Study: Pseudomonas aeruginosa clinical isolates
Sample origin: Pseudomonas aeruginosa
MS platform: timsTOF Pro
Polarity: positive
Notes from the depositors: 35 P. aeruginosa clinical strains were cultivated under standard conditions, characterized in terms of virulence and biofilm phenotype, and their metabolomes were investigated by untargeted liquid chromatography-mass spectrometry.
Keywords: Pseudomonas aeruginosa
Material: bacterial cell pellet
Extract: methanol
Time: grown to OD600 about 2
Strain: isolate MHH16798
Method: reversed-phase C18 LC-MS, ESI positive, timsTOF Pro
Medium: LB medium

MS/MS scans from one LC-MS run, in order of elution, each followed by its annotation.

Scan(title="F1", selectedIonMz=225.1231, charge="1+", rtSeconds=172, data=[(56.049, 195, "C3H6N+"), (68.049, 192, "C4H6N+"), (70.065, 999, "C4H8N+"), (84.080, 683, "C5H10N+"), (85.047, 112), (86.096, 252, "C5H12N+"), (125.071, 609, "C6H9N2O+"), (126.054, 119, "C6H8NO2+ loss of C5H9NO"), (129.101, 215, "C6H13N2O+ loss of C5H4O2"), (130.085, 126), (151.089, 179), (181.131, 124), (197.092, 147, "C9H13N2O3+ loss of C2H4"), (209.128, 976)])
ID: Ion formula C11H17N2O3+; adduct and structure open. Confidence 0.95.

Scan(title="F2", selectedIonMz=350.1378, charge="1+", rtSeconds=176, data=[(56.049, 165, "C3H6N+"), (61.011, 264, "C2H5S+"), (72.081, 32), (82.065, 211, "C5H8N+"), (84.044, 97, "C4H6NO+"), (104.053, 336, "C4H10NS+"), (127.087, 999, "C6H11N2O+"), (128.090, 82), (130.050, 61, "C5H8NO3+"), (148.061, 216, "C5H10NO4+"), (175.090, 759, "C7H15N2OS+"), (176.093, 52), (203.085, 72, "C8H15N2O2S+"), (279.102, 78)])
ID: Ion C13H24N3O6S+, likely [M+H]+ of C13H23N3O6S; structure open. Class: Polypeptides. Confidence 0.99.
Structure candidates for C13H23N3O6S [M+H]+, most likely first: Ala-Met-Glu, CSCCC(NC(=O)C(C)N)C(=O)NC(CCC(=O)O)C(=O)O: 0.44 | none of these: 0.56

Scan(title="F3", selectedIonMz=577.2448, charge="1+", rtSeconds=178, data=[(72.080, 999, "C4H10N+"), (74.060, 262, "C3H8NO+"), (84.044, 167, "C4H6NO+"), (102.055, 92, "C4H8NO2+"), (129.066, 143, "C5H9N2O2+"), (133.061, 239, "C4H9N2O3+"), (171.076, 144, "C7H11N2O3+"), (189.087, 149, "C7H13N2O4+"), (217.082, 692, "C8H13N2O5+"), (227.066, 145, "C9H11N2O5+"), (229.118, 302, "C10H17N2O4+"), (244.093, 386, "C9H14N3O5+"), (262.103, 279, "C9H16N3O6+"), (316.151, 213, "C13H22N3O6+")])
ID: Ion C22H37N6O12+, likely [M+H]+ of C22H36N6O12; structure open. Confidence 0.90.
Structure candidates for C22H36N6O12 [M+H]+, most likely first: CC(C)C(NC(=O)C(CC(=O)O)NC(=O)C(N)C(C)O)C(=O)NC(CCC(=O)O)C(=O)NC(CC(N)=O)C(=O)O (in silico): 0.10 | none of these: 0.90
